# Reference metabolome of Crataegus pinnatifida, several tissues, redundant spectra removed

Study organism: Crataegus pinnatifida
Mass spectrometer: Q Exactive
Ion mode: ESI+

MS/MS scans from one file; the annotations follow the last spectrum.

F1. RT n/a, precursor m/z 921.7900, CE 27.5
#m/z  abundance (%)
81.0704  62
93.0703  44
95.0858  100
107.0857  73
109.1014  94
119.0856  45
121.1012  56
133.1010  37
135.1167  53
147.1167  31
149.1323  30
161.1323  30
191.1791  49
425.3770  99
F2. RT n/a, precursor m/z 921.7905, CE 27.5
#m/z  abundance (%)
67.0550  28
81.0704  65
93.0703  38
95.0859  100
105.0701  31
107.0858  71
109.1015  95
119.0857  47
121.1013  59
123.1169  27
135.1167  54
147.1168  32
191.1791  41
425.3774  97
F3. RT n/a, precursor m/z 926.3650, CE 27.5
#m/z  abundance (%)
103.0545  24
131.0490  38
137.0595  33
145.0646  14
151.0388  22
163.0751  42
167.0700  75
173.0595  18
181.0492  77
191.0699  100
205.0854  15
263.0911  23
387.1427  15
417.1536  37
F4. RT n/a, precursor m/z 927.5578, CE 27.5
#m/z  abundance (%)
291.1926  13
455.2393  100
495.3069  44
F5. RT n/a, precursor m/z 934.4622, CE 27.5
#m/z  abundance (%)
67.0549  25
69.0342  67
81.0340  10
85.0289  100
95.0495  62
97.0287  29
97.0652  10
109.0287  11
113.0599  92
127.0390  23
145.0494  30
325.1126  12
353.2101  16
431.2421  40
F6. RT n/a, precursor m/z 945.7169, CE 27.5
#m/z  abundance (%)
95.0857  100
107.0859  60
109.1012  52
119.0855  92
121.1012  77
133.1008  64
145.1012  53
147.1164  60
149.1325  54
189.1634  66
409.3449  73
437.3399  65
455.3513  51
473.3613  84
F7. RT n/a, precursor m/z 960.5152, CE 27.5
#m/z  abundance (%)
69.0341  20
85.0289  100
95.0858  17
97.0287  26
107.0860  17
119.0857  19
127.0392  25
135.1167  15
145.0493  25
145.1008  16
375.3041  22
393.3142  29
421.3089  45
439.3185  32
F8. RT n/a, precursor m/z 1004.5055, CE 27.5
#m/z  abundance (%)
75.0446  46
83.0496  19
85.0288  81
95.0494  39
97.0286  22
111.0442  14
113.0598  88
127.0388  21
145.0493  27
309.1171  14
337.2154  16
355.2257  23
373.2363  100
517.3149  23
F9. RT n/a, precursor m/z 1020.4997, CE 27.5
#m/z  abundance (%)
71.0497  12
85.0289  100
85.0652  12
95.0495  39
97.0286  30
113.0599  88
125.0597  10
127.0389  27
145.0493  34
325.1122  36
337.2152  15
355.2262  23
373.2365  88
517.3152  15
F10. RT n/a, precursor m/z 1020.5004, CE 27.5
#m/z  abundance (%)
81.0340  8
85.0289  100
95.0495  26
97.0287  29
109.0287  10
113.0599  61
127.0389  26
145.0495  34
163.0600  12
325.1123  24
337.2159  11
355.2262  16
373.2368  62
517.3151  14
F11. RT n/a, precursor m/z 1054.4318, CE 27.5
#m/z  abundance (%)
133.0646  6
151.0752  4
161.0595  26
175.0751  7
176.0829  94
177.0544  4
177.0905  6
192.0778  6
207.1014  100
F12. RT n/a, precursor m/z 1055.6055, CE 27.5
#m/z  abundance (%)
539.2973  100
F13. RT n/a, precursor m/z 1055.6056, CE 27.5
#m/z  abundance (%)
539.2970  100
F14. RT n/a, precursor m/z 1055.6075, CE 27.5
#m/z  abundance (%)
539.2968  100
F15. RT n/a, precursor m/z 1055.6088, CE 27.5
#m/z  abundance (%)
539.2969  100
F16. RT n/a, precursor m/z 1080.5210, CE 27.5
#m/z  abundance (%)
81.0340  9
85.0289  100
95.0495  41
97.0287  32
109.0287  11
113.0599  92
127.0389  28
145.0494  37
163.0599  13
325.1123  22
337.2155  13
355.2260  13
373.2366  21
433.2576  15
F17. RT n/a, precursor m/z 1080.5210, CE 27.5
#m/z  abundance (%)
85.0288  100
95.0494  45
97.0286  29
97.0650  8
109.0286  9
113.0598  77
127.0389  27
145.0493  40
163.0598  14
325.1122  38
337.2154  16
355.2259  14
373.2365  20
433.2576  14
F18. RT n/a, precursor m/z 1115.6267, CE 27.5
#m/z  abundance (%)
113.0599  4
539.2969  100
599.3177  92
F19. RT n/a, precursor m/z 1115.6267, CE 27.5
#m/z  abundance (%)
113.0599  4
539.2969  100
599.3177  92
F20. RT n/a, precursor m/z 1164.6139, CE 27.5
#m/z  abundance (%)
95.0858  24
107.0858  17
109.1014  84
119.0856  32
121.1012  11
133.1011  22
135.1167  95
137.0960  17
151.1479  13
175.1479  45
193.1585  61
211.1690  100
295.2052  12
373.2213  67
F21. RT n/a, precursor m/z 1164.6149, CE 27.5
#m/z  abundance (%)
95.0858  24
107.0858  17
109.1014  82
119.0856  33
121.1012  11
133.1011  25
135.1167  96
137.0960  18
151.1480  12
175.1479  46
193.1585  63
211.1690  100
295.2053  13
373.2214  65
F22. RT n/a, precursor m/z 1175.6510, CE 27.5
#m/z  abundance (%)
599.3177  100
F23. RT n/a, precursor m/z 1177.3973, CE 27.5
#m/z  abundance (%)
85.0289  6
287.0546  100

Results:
F1 (921.7900): Composition C60H105O6+; not identified further.
Annotated peaks: 81.0704: C6H9+ | 93.0703: C7H9+ | 95.0858: C7H11+ | 107.0857: C8H11+ | 109.1014: C8H13+ | 119.0856: C9H11+ | 121.1012: C9H13+ | 133.1010: C10H13+ | 135.1167: C10H15+ | 147.1167: C11H15+ | 149.1323: C11H17+ | 161.1323: C12H17+ | 191.1791: C14H23+ | 425.3770: C30H49O+
F2 (921.7905): Composition C60H105O6+; not identified further.
Annotated peaks: 67.0550: C5H7+ | 81.0704: C6H9+ | 93.0703: C7H9+ | 95.0859: C7H11+ | 105.0701: C8H9+ | 107.0858: C8H11+ | 109.1015: C8H13+ | 119.0857: C9H11+ | 121.1013: C9H13+ | 123.1169: C9H15+ | 135.1167: C10H15+ | 147.1168: C11H15+ | 191.1791: C14H23+ | 425.3774: C30H49O+
F3 (926.3650): C43H60NO21+; most likely C43H56O21 as [M+NH4]+. No structure assigned.
Annotated peaks: 103.0545: C8H7+ | 131.0490: C9H7O+ | 137.0595: C8H9O2+ | 145.0646: C10H9O+ | 151.0388: C8H7O3+ | 163.0751: C10H11O2+ | 167.0700: C9H11O3+ | 173.0595: C11H9O2+ | 181.0492: C9H9O4+ | 191.0699: C11H11O3+ | 205.0854: C12H13O3+ | 263.0911: C14H15O5+ | 417.1536: C22H25O8+
F4 (927.5578): Unassigned.
F5 (934.4622): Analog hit: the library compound | COC1CC(OC2CCC3(C)C(CCC4C3CCC3(C)C(C5=CC(=O)OC5)C(OC(C)=O)CC43O)C2)OC(C)C1OC1OC(COC2OC(CO)C(O)C(O)C2O)C(O)C(O)C1O | [M+NH4]+ | delta +15.9949 | +O. (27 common, 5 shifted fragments) That gives C44H68O20 ([M+NH4]+). The link is tentative.
Annotated peaks: 67.0549: C5H7+ | 69.0342: C4H5O+ | 81.0340: C5H5O+ | 85.0289: C4H5O2+ | 95.0495: C6H7O+ | 97.0287: C5H5O2+ | 97.0652: C6H9O+ | 109.0287: C6H5O2+ | 113.0599: C6H9O2+ | 127.0390: C6H7O3+ | 145.0494: C6H9O4+ | 325.1126: C12H21O10+ | 431.2421: C25H35O6+
F6 (945.7169): Composition C60H97O8+; not identified further. Likely class: Prenol lipids.
Annotated peaks: 95.0857: C7H11+ | 107.0859: C8H11+ | 109.1012: C8H13+ | 119.0855: C9H11+ | 121.1012: C9H13+ | 133.1008: C10H13+ | 145.1012: C11H13+ | 147.1164: C11H15+ | 149.1325: C11H17+ | 189.1634: C14H21+ | 455.3513: C30H47O3+ | 473.3613: C30H49O4+
F7 (960.5152): C47H78NO19+; most likely C47H74O19 as [M+NH4]+. No structure assigned.
Annotated peaks: 69.0341: C4H5O+ | 85.0289: C4H5O2+ | 95.0858: C7H11+ | 97.0287: C5H5O2+ | 107.0860: C8H11+ | 119.0857: C9H11+ | 127.0392: C6H7O3+ | 135.1167: C10H15+ | 145.0493: C6H9O4+ | 145.1008: C11H13+ | 375.3041: C28H39+ | 393.3142: C28H41O+
F8 (1004.5055): C48H78NO21+; most likely C48H74O21 as [M+NH4]+. No structure assigned.
Annotated peaks: 75.0446: C3H7O2+ | 83.0496: C5H7O+ | 85.0288: C4H5O2+ | 95.0494: C6H7O+ | 97.0286: C5H5O2+ | 111.0442: C6H7O2+ | 113.0598: C6H9O2+ | 127.0388: C6H7O3+ | 145.0493: C6H9O4+ | 337.2154: C23H29O2+ | 373.2363: C23H33O4+ | 517.3149: C30H45O7+
F9 (1020.4997): C48H78NO22+; most likely C48H74O22 as [M+NH4]+. No structure assigned.
Annotated peaks: 71.0497: C4H7O+ | 85.0289: C4H5O2+ | 85.0652: C5H9O+ | 95.0495: C6H7O+ | 97.0286: C5H5O2+ | 113.0599: C6H9O2+ | 125.0597: C7H9O2+ | 127.0389: C6H7O3+ | 145.0493: C6H9O4+ | 325.1122: C12H21O10+ | 355.2262: C23H31O3+ | 373.2365: C23H33O4+ | 517.3152: C30H45O7+
F10 (1020.5004): C48H78NO22+; most likely C48H74O22 as [M+NH4]+. No structure assigned.
Annotated peaks: 81.0340: C5H5O+ | 85.0289: C4H5O2+ | 95.0495: C6H7O+ | 97.0287: C5H5O2+ | 109.0287: C6H5O2+ | 113.0599: C6H9O2+ | 127.0389: C6H7O3+ | 145.0495: C6H9O4+ | 163.0600: C6H11O5+ | 325.1123: C12H21O10+ | 337.2159: C23H29O2+ | 355.2262: C23H31O3+ | 373.2368: C23H33O4+ | 517.3151: C30H45O7+
F11 (1054.4318): No confident match or formula.
F12 (1055.6055): Not annotated.
F13 (1055.6056): Unassigned.
F14 (1055.6075): No annotation.
F15 (1055.6088): No confident match or formula.
F16 (1080.5210): C50H82NO24+; most likely C50H78O24 as [M+NH4]+. No structure assigned. Likely class: Steroids and steroid derivatives.
Structure candidates for C50H78O24 [M+NH4]+, most likely first: COC1CC(OC2CCC3(C)C(CCC4C3CCC3(C)C(C5=CC(=O)OC5)C(OC(C)=O)CC43O)C2)OC(C)C1OC1OC(COC2OC(COC3OC(CO)C(O)C(O)C3O)C(O)C(O)C2O)C(O)C(O)C1O (in silico): 0.07 | COC1CC(OC2CCC3(C)C(CCC45OC46CCC(C4COC(=O)C4)C6(C)CCC35)C2OC(C)=O)OC(C)C1OC1OC(COC2OC(COC3OC(CO)C(O)C(O)C3O)C(O)C(O)C2O)C(O)C(O)C1O: 0.04 | not listed: 0.89
Annotated peaks: 81.0340: C5H5O+ | 85.0289: C4H5O2+ | 95.0495: C6H7O+ | 97.0287: C5H5O2+ | 109.0287: C6H5O2+ | 113.0599: C6H9O2+ | 127.0389: C6H7O3+ | 145.0494: C6H9O4+ | 163.0599: C6H11O5+ | 325.1123: C12H21O10+ | 337.2155: C23H29O2+ | 355.2260: C23H31O3+ | 373.2366: C23H33O4+ | 433.2576: C25H37O6+
F17 (1080.5210): C50H82NO24+; most likely C50H78O24 as [M+NH4]+. No structure assigned. Likely class: Steroids and steroid derivatives.
Structure candidates for C50H78O24 [M+NH4]+, most likely first: COC1CC(OC2CCC3(C)C(CCC4C3CCC3(C)C(C5=CC(=O)OC5)C(OC(C)=O)CC43O)C2)OC(C)C1OC1OC(COC2OC(COC3OC(CO)C(O)C(O)C3O)C(O)C(O)C2O)C(O)C(O)C1O (in silico): 0.07 | COC1CC(OC2CCC3(C)C(CCC45OC46CCC(C4COC(=O)C4)C6(C)CCC35)C2OC(C)=O)OC(C)C1OC1OC(COC2OC(COC3OC(CO)C(O)C(O)C3O)C(O)C(O)C2O)C(O)C(O)C1O: 0.04 | not listed: 0.89
Annotated peaks: 85.0288: C4H5O2+ | 95.0494: C6H7O+ | 97.0286: C5H5O2+ | 97.0650: C6H9O+ | 109.0286: C6H5O2+ | 113.0598: C6H9O2+ | 127.0389: C6H7O3+ | 145.0493: C6H9O4+ | 163.0598: C6H11O5+ | 325.1122: C12H21O10+ | 337.2154: C23H29O2+ | 355.2259: C23H31O3+ | 373.2365: C23H33O4+ | 433.2576: C25H37O6+
F18 (1115.6267): No annotation.
F19 (1115.6267): Unassigned.
F20 (1164.6139): C56H94NO24+; most likely C56H90O24 as [M+NH4]+. No structure assigned.
Annotated peaks: 95.0858: C7H11+ | 107.0858: C8H11+ | 109.1014: C8H13+ | 119.0856: C9H11+ | 121.1012: C9H13+ | 133.1011: C10H13+ | 135.1167: C10H15+ | 137.0960: C9H13O+ | 151.1479: C11H19+ | 175.1479: C13H19+ | 193.1585: C13H21O+ | 211.1690: C13H23O2+ | 295.2052: C21H27O+ | 373.2213: C19H33O7+
F21 (1164.6149): C56H94NO24+; most likely C56H90O24 as [M+NH4]+. No structure assigned.
Annotated peaks: 95.0858: C7H11+ | 107.0858: C8H11+ | 109.1014: C8H13+ | 119.0856: C9H11+ | 121.1012: C9H13+ | 133.1011: C10H13+ | 135.1167: C10H15+ | 137.0960: C9H13O+ | 151.1480: C11H19+ | 175.1479: C13H19+ | 193.1585: C13H21O+ | 211.1690: C13H23O2+ | 295.2053: C21H27O+ | 373.2214: C19H33O7+
F22 (1175.6510): Unknown.
F23 (1177.3973): Unknown.
